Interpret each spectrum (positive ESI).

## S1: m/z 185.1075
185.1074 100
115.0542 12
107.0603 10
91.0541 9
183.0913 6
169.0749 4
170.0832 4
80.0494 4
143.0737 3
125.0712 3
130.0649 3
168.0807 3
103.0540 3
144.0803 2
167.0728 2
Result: C12H13N2+; most likely C12H12N2 as [M+H]+. No structure assigned. Eluted at 410 s.
Ranked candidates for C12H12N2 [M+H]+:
  2-benzyl-5-methylpyrazine, Cc1cnc(Cc2ccccc2)cn1, p=20%
  2-benzyl-3-methylpyrazine, Cc1nccnc1Cc1ccccc1, p=16%
  2-benzyl-6-methylpyrazine, Cc1cncc(Cc2ccccc2)n1, p=3%
  other, p=61%
Fragment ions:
  m/z 185.1074 precursor
  m/z 170.0832 C11H10N2+•
  m/z 168.0807 C12H10N+
  m/z 167.0728 C12H9N+•
  m/z 144.0803 C10H10N+
  m/z 143.0737 C10H9N+•
  m/z 130.0649 C9H8N+
  m/z 115.0542 C9H7+
  m/z 107.0603 C6H7N2+
  m/z 103.0540 C8H7+
  m/z 91.0541 C7H7+
  m/z 80.0494 C5H6N+

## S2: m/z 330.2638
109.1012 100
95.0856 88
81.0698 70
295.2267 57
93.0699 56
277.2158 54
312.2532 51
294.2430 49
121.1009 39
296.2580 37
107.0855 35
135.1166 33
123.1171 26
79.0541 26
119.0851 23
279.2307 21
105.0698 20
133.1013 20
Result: Ion formula C18H36NO4+; adduct and structure open. Eluted at 412 s.
Fragment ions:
  m/z 312.2532 C18H34NO3+
  m/z 295.2267 C18H31O3+
  m/z 294.2430 C18H32NO2+
  m/z 277.2158 C18H29O2+
  m/z 135.1166 C10H15+
  m/z 133.1013 C10H13+
  m/z 123.1171 C9H15+
  m/z 121.1009 C9H13+
  m/z 119.0851 C9H11+
  m/z 109.1012 C8H13+
  m/z 107.0855 C8H11+
  m/z 105.0698 C8H9+
  m/z 95.0856 C7H11+
  m/z 93.0699 C7H9+
  m/z 81.0698 C6H9+
  m/z 79.0541 C6H7+

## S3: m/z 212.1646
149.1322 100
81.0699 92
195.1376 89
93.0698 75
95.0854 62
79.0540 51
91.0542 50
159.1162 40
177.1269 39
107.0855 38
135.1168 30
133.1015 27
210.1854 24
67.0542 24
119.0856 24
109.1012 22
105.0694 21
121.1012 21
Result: Ion formula C12H22NO2+; adduct and structure open. Eluted at 415 s.
Fragment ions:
  m/z 195.1376 C12H19O2+
  m/z 177.1269 C12H17O+
  m/z 159.1162 C12H15+
  m/z 149.1322 C11H17+
  m/z 135.1168 C10H15+
  m/z 133.1015 C10H13+
  m/z 121.1012 C9H13+
  m/z 119.0856 C9H11+
  m/z 109.1012 C8H13+
  m/z 107.0855 C8H11+
  m/z 105.0694 C8H9+
  m/z 95.0854 C7H11+
  m/z 93.0698 C7H9+
  m/z 91.0542 C7H7+
  m/z 81.0699 C6H9+
  m/z 79.0540 C6H7+
  m/z 67.0542 C5H7+

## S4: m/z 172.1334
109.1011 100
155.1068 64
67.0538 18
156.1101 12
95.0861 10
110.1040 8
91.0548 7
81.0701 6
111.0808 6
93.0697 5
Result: Ion formula C9H18NO2+; adduct and structure open. Eluted at 417 s.
Fragment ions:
  m/z 155.1068 C9H15O2+
  m/z 111.0808 C7H11O+
  m/z 109.1011 C8H13+
  m/z 95.0861 C7H11+
  m/z 93.0697 C7H9+
  m/z 91.0548 C7H7+
  m/z 81.0701 C6H9+
  m/z 67.0538 C5H7+

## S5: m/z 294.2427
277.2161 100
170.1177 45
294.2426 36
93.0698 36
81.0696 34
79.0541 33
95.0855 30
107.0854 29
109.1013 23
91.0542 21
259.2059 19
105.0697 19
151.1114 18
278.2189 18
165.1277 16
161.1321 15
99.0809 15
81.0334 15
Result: Ion formula C18H32NO2+; adduct and structure open. Eluted at 418 s.
Fragment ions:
  m/z 294.2426 precursor
  m/z 277.2161 C18H29O2+
  m/z 259.2059 C18H27O+
  m/z 170.1177 C9H16NO2+
  m/z 165.1277 C11H17O+
  m/z 161.1321 C12H17+
  m/z 151.1114 C10H15O+
  m/z 109.1013 C8H13+
  m/z 107.0854 C8H11+
  m/z 105.0697 C8H9+
  m/z 99.0809 C6H11O+
  m/z 95.0855 C7H11+
  m/z 93.0698 C7H9+
  m/z 91.0542 C7H7+
  m/z 81.0696 C6H9+
  m/z 81.0334 C5H5O+
  m/z 79.0541 C6H7+

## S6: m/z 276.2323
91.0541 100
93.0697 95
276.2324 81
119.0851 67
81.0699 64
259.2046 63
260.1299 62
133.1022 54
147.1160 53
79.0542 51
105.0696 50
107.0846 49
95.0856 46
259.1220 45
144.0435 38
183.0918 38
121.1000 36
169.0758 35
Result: Ion formula C18H30NO+; adduct and structure open. Eluted at 419 s.
Fragment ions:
  m/z 276.2324 precursor
  m/z 259.2046 C18H27O+
  m/z 147.1160 C11H15+
  m/z 119.0851 C9H11+
  m/z 107.0846 C8H11+
  m/z 105.0696 C8H9+
  m/z 95.0856 C7H11+
  m/z 93.0697 C7H9+
  m/z 91.0541 C7H7+
  m/z 81.0699 C6H9+
  m/z 79.0542 C6H7+

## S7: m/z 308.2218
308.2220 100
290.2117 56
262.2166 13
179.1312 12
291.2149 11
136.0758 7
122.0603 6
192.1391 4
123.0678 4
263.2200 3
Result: C18H30NO3+; most likely C18H29NO3 as [M+H]+. No structure assigned. Class: Pyridines and derivatives. Eluted at 421 s.
Fragment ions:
  m/z 308.2220 precursor
  m/z 290.2117 C18H28NO2+
  m/z 262.2166 C17H28NO+
  m/z 192.1391 C12H18NO+
  m/z 179.1312 C11H17NO+•
  m/z 136.0758 C8H10NO+
  m/z 122.0603 C7H8NO+

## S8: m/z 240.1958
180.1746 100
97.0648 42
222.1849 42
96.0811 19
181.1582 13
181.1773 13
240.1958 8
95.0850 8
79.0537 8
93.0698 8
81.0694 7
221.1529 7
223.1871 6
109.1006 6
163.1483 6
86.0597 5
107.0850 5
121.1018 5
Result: C14H26NO2+; most likely C14H25NO2 as [M+H]+. No structure assigned. Eluted at 422 s.
Ranked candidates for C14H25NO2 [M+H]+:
  N-[(2R,3S,8Z)-3-hydroxydodeca-8,11-dien-2-yl]acetamide, C=CCC=CCCCCC(O)C(C)NC(C)=O, p=11%
  other, p=89%
Fragment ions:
  m/z 240.1958 precursor
  m/z 222.1849 C14H24NO+
  m/z 181.1582 C12H21O+
  m/z 180.1746 C12H22N+
  m/z 163.1483 C12H19+
  m/z 121.1018 C9H13+
  m/z 109.1006 C8H13+
  m/z 107.0850 C8H11+
  m/z 97.0648 C6H9O+
  m/z 96.0811 C6H10N+
  m/z 95.0850 C7H11+
  m/z 93.0698 C7H9+
  m/z 86.0597 C4H8NO+
  m/z 81.0694 C6H9+
  m/z 79.0537 C6H7+

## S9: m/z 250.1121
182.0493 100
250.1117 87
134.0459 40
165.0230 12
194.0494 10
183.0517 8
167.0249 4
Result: C11H16N5S+; most likely C11H15N5S as [M+H]+. No structure assigned. Eluted at 432 s.
Ranked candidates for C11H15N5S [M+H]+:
  N-(3-methylbut-2-enyl)-2-methylsulfanyl-7H-purin-6-amine, CSc1nc(NCC=C(C)C)c2[nH]cnc2n1, p=34%
  other, p=66%
Fragment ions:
  m/z 250.1117 precursor
  m/z 194.0494 C7H8N5S+
  m/z 182.0493 C6H8N5S+
  m/z 165.0230 C6H5N4S+
  m/z 134.0459 C5H4N5+

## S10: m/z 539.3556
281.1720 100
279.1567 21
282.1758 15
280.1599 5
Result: Ion formula C28H52NaO8+; adduct and structure open. Eluted at 436 s.
Fragment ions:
  m/z 281.1720 C14H26NaO4+
  m/z 279.1567 C14H24NaO4+

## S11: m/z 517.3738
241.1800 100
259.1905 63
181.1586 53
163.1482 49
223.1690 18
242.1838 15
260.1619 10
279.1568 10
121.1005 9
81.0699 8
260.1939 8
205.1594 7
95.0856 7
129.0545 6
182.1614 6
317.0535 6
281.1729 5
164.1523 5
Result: Ion formula C28H53O8+; adduct and structure open. Eluted at 437 s.
Fragment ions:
  m/z 259.1905 C14H27O4+
  m/z 241.1800 C14H25O3+
  m/z 223.1690 C14H23O2+
  m/z 205.1594 C14H21O+
  m/z 181.1586 C12H21O+
  m/z 163.1482 C12H19+
  m/z 129.0545 C6H9O3+
  m/z 121.1005 C9H13+
  m/z 95.0856 C7H11+
  m/z 81.0699 C6H9+

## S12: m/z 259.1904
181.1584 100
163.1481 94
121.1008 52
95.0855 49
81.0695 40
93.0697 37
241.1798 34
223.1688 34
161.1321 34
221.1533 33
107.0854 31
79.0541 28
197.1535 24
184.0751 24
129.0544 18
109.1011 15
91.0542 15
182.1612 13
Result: C14H27O4+; most likely C14H26O4 as [M+H]+. No structure assigned. Eluted at 442 s.
Fragment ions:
  m/z 241.1798 C14H25O3+
  m/z 223.1688 C14H23O2+
  m/z 197.1535 C12H21O2+
  m/z 181.1584 C12H21O+
  m/z 163.1481 C12H19+
  m/z 161.1321 C12H17+
  m/z 129.0544 C6H9O3+
  m/z 121.1008 C9H13+
  m/z 109.1011 C8H13+
  m/z 107.0854 C8H11+
  m/z 95.0855 C7H11+
  m/z 93.0697 C7H9+
  m/z 91.0542 C7H7+
  m/z 81.0695 C6H9+
  m/z 79.0541 C6H7+

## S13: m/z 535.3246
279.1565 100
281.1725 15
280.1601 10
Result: Ion formula C28H48NaO8+; adduct and structure open. Eluted at 442 s.
Fragment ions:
  m/z 281.1725 C14H26NaO4+
  m/z 279.1565 C14H24NaO4+

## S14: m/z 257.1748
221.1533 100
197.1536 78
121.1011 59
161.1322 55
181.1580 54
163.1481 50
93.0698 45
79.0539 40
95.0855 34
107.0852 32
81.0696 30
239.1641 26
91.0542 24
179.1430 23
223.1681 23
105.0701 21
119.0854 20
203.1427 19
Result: C14H25O4+; most likely C14H24O4 as [M+H]+. No structure assigned. Eluted at 443 s.
Fragment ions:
  m/z 239.1641 C14H23O3+
  m/z 221.1533 C14H21O2+
  m/z 203.1427 C14H19O+
  m/z 197.1536 C12H21O2+
  m/z 181.1580 C12H21O+
  m/z 179.1430 C12H19O+
  m/z 163.1481 C12H19+
  m/z 161.1322 C12H17+
  m/z 121.1011 C9H13+
  m/z 119.0854 C9H11+
  m/z 107.0852 C8H11+
  m/z 105.0701 C8H9+
  m/z 95.0855 C7H11+
  m/z 93.0698 C7H9+
  m/z 91.0542 C7H7+
  m/z 81.0696 C6H9+
  m/z 79.0539 C6H7+

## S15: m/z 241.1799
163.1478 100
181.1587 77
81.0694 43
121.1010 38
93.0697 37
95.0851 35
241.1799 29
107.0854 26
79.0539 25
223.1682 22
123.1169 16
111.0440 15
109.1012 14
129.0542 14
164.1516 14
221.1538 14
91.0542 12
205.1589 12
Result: Level 3: related to FA 12:1;O, with +C2H2 (+26.0157 Da). 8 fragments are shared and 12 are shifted. Ion C14H25O3+, neutral C14H24O3. Treat the relationship as a lead only. Possibly an in-source product of S12. Eluted at 445 s.
Fragment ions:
  m/z 241.1799 precursor
  m/z 223.1682 C14H23O2+
  m/z 205.1589 C14H21O+
  m/z 181.1587 C12H21O+
  m/z 163.1478 C12H19+
  m/z 123.1169 C9H15+
  m/z 121.1010 C9H13+
  m/z 109.1012 C8H13+
  m/z 107.0854 C8H11+
  m/z 95.0851 C7H11+
  m/z 93.0697 C7H9+
  m/z 91.0542 C7H7+
  m/z 81.0694 C6H9+
  m/z 79.0539 C6H7+

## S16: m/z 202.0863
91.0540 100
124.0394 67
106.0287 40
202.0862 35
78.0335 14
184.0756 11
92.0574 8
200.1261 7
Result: Ion formula C12H12NO2+; adduct and structure open. Eluted at 449 s.
Fragment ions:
  m/z 202.0862 precursor
  m/z 184.0756 C12H10NO+
  m/z 124.0394 C6H6NO2+
  m/z 106.0287 C6H4NO+
  m/z 91.0540 C7H7+
  m/z 78.0335 C5H4N+

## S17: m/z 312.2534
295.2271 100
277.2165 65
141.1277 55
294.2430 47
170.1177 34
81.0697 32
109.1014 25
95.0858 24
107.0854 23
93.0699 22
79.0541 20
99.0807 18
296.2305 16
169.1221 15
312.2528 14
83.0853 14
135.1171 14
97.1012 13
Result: Ion formula C18H34NO3+; adduct and structure open. Eluted at 453 s.
Fragment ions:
  m/z 312.2528 precursor
  m/z 295.2271 C18H31O3+
  m/z 294.2430 C18H32NO2+
  m/z 277.2165 C18H29O2+
  m/z 170.1177 C9H16NO2+
  m/z 169.1221 C10H17O2+
  m/z 141.1277 C9H17O+
  m/z 135.1171 C10H15+
  m/z 109.1014 C8H13+
  m/z 107.0854 C8H11+
  m/z 99.0807 C6H11O+
  m/z 97.1012 C7H13+
  m/z 95.0858 C7H11+
  m/z 93.0699 C7H9+
  m/z 83.0853 C6H11+
  m/z 81.0697 C6H9+
  m/z 79.0541 C6H7+

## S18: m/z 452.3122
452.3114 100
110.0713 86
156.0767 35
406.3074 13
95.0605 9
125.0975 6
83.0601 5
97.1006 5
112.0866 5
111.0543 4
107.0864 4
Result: C24H42N3O5+; most likely C24H41N3O5 as [M+H]+. No structure assigned. Eluted at 453 s.
Ranked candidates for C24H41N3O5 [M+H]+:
  O=C(O)CCCCCCCCCCCCCCCCC(=O)NC(Cc1cnc[nH]1)C(=O)O (in silico), p=9%
  O=C(CCCCCCCC1OC1CCCCCCCCO)NC(Cc1cnc[nH]1)C(=O)O (in silico), p=5%
  other, p=86%
Fragment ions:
  m/z 452.3114 precursor
  m/z 406.3074 C23H40N3O3+
  m/z 156.0767 C6H10N3O2+
  m/z 112.0866 C5H10N3+
  m/z 111.0543 C5H7N2O+
  m/z 110.0713 C5H8N3+
  m/z 107.0864 C8H11+
  m/z 97.1006 C7H13+
  m/z 95.0605 C5H7N2+
  m/z 83.0601 C4H7N2+

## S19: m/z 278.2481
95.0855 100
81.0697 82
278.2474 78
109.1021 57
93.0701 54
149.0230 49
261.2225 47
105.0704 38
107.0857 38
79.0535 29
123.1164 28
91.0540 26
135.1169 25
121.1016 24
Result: Ion formula C18H32NO+; adduct and structure open. Eluted at 459 s.
Fragment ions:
  m/z 278.2474 precursor
  m/z 135.1169 C10H15+
  m/z 123.1164 C9H15+
  m/z 121.1016 C9H13+
  m/z 109.1021 C8H13+
  m/z 107.0857 C8H11+
  m/z 105.0704 C8H9+
  m/z 95.0855 C7H11+
  m/z 93.0701 C7H9+
  m/z 91.0540 C7H7+
  m/z 81.0697 C6H9+
  m/z 79.0535 C6H7+

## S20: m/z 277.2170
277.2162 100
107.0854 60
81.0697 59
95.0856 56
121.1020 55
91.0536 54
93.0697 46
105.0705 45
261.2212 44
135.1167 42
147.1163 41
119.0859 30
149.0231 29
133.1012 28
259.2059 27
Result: Ion formula C18H29O2+; adduct and structure open. Class: Fatty Acyls. Eluted at 463 s.
Fragment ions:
  m/z 277.2162 precursor
  m/z 259.2059 C18H27O+
  m/z 147.1163 C11H15+
  m/z 135.1167 C10H15+
  m/z 133.1012 C10H13+
  m/z 121.1020 C9H13+
  m/z 119.0859 C9H11+
  m/z 107.0854 C8H11+
  m/z 105.0705 C8H9+
  m/z 95.0856 C7H11+
  m/z 93.0697 C7H9+
  m/z 91.0536 C7H7+
  m/z 81.0697 C6H9+

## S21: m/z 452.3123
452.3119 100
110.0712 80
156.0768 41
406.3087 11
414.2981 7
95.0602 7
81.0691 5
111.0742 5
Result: C24H42N3O5+; most likely C24H41N3O5 as [M+H]+. No structure assigned. Eluted at 476 s.
Ranked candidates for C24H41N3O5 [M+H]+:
  O=C(O)CCCCCCCCCCCCCCCCC(=O)NC(Cc1cnc[nH]1)C(=O)O (in silico), p=12%
  O=C(CCCCCCCC1OC1CCCCCCCCO)NC(Cc1cnc[nH]1)C(=O)O (in silico), p=4%
  other, p=84%
Fragment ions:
  m/z 452.3119 precursor
  m/z 156.0768 C6H10N3O2+
  m/z 110.0712 C5H8N3+
  m/z 95.0602 C5H7N2+
  m/z 81.0691 C6H9+

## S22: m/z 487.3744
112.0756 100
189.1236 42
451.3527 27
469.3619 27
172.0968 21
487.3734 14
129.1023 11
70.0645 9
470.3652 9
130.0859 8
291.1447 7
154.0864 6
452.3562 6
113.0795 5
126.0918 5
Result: C26H51N2O6+; most likely C26H50N2O6 as [M+H]+. No structure assigned. Eluted at 478 s.
Fragment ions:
  m/z 487.3734 precursor
  m/z 469.3619 C26H49N2O5+
  m/z 451.3527 C26H47N2O4+
  m/z 189.1236 C8H17N2O3+
  m/z 172.0968 C8H14NO3+
  m/z 154.0864 C8H12NO2+
  m/z 130.0859 C6H12NO2+
  m/z 129.1023 C6H13N2O+
  m/z 126.0918 C7H12NO+
  m/z 112.0756 C6H10NO+
  m/z 70.0645 C4H8N+

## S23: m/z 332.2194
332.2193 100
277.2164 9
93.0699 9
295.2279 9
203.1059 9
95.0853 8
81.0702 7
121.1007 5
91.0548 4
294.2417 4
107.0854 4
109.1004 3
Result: Ion formula C18H31NNaO3+; adduct and structure open. Another ion of the same compound would help confirm this. Eluted at 489 s.
Fragment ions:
  m/z 332.2193 precursor
  m/z 277.2164 C18H29O2+
  m/z 121.1007 C9H13+
  m/z 109.1004 C8H13+
  m/z 107.0854 C8H11+
  m/z 95.0853 C7H11+
  m/z 93.0699 C7H9+
  m/z 91.0548 C7H7+
  m/z 81.0702 C6H9+

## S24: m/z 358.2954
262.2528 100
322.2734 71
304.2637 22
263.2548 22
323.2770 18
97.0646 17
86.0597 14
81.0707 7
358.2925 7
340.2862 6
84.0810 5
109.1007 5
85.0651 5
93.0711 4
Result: Ion formula C20H40NO4+; adduct and structure open. Eluted at 491 s.
Fragment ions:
  m/z 358.2925 precursor
  m/z 322.2734 C20H36NO2+
  m/z 304.2637 C20H34NO+
  m/z 262.2528 C18H32N+
  m/z 109.1007 C8H13+
  m/z 97.0646 C6H9O+
  m/z 86.0597 C4H8NO+
  m/z 85.0651 C5H9O+
  m/z 84.0810 C5H10N+
  m/z 81.0707 C6H9+

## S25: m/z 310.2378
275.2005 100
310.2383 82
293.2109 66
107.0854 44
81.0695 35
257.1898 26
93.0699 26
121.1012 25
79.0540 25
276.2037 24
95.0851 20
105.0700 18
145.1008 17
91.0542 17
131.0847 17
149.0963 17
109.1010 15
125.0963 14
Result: Ion formula C18H32NO3+; adduct and structure open. Eluted at 492 s.
Fragment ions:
  m/z 310.2383 precursor
  m/z 293.2109 C18H29O3+
  m/z 275.2005 C18H27O2+
  m/z 257.1898 C18H25O+
  m/z 149.0963 C10H13O+
  m/z 145.1008 C11H13+
  m/z 131.0847 C10H11+
  m/z 125.0963 C8H13O+
  m/z 121.1012 C9H13+
  m/z 109.1010 C8H13+
  m/z 107.0854 C8H11+
  m/z 105.0700 C8H9+
  m/z 95.0851 C7H11+
  m/z 93.0699 C7H9+
  m/z 91.0542 C7H7+
  m/z 81.0695 C6H9+
  m/z 79.0540 C6H7+

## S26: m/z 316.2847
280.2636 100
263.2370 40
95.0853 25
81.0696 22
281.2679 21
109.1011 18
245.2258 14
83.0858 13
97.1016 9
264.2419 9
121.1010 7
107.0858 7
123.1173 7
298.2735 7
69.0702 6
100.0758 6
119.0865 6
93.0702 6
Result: C18H38NO3+; most likely C18H37NO3 as [M+H]+. No structure assigned. Eluted at 499 s.
Fragment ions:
  m/z 298.2735 C18H36NO2+
  m/z 280.2636 C18H34NO+
  m/z 263.2370 C18H31O+
  m/z 245.2258 C18H29+
  m/z 123.1173 C9H15+
  m/z 121.1010 C9H13+
  m/z 109.1011 C8H13+
  m/z 107.0858 C8H11+
  m/z 100.0758 C5H10NO+
  m/z 97.1016 C7H13+
  m/z 95.0853 C7H11+
  m/z 93.0702 C7H9+
  m/z 83.0858 C6H11+
  m/z 81.0696 C6H9+
  m/z 69.0702 C5H9+

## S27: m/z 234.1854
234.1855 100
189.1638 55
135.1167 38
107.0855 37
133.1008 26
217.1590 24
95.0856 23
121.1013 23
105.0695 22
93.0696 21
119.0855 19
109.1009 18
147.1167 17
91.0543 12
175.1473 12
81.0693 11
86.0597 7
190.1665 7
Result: Ion formula C15H24NO+; adduct and structure open. Eluted at 510 s.
Fragment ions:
  m/z 234.1855 precursor
  m/z 217.1590 C15H21O+
  m/z 189.1638 C14H21+
  m/z 175.1473 C13H19+
  m/z 147.1167 C11H15+
  m/z 135.1167 C10H15+
  m/z 133.1008 C10H13+
  m/z 121.1013 C9H13+
  m/z 119.0855 C9H11+
  m/z 109.1009 C8H13+
  m/z 107.0855 C8H11+
  m/z 105.0695 C8H9+
  m/z 95.0856 C7H11+
  m/z 93.0696 C7H9+
  m/z 91.0543 C7H7+
  m/z 86.0597 C4H8NO+
  m/z 81.0693 C6H9+

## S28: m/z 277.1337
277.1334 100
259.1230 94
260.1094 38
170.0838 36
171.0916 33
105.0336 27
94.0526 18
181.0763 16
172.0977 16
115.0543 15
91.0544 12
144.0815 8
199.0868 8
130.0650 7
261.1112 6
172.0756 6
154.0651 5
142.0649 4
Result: Ion formula C18H17N2O+; adduct and structure open. Eluted at 511 s.
Fragment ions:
  m/z 277.1334 precursor
  m/z 259.1230 C18H15N2+
  m/z 199.0868 C12H11N2O+
  m/z 181.0763 C12H9N2+
  m/z 172.0756 C11H10NO+
  m/z 171.0916 C11H11N2+
  m/z 170.0838 C11H10N2+•
  m/z 154.0651 C11H8N+
  m/z 144.0815 C10H10N+
  m/z 142.0649 C10H8N+
  m/z 130.0650 C9H8N+
  m/z 115.0543 C9H7+
  m/z 105.0336 C7H5O+
  m/z 94.0526 C5H6N2+•
  m/z 91.0544 C7H7+

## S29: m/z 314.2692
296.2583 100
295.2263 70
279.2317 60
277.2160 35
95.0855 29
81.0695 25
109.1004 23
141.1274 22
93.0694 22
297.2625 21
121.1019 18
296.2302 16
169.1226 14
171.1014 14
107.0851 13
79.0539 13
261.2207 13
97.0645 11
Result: Ion formula C18H36NO3+; adduct and structure open. Eluted at 513 s.
Fragment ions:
  m/z 296.2583 C18H34NO2+
  m/z 279.2317 C18H31O2+
  m/z 261.2207 C18H29O+
  m/z 171.1014 C9H15O3+
  m/z 169.1226 C10H17O2+
  m/z 141.1274 C9H17O+
  m/z 121.1019 C9H13+
  m/z 109.1004 C8H13+
  m/z 107.0851 C8H11+
  m/z 97.0645 C6H9O+
  m/z 95.0855 C7H11+
  m/z 93.0694 C7H9+
  m/z 81.0695 C6H9+
  m/z 79.0539 C6H7+

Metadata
Source: Burkholderia cenocepacia
Instrument: impact II
Preparation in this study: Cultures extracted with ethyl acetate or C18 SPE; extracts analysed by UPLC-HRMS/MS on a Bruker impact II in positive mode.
Strain: K56-2
Genotype: hmgA mutant (pyomelanin-producing)
Method: positive mode, impact II
Medium: synthetic CF sputum medium (SCFM2)
Project: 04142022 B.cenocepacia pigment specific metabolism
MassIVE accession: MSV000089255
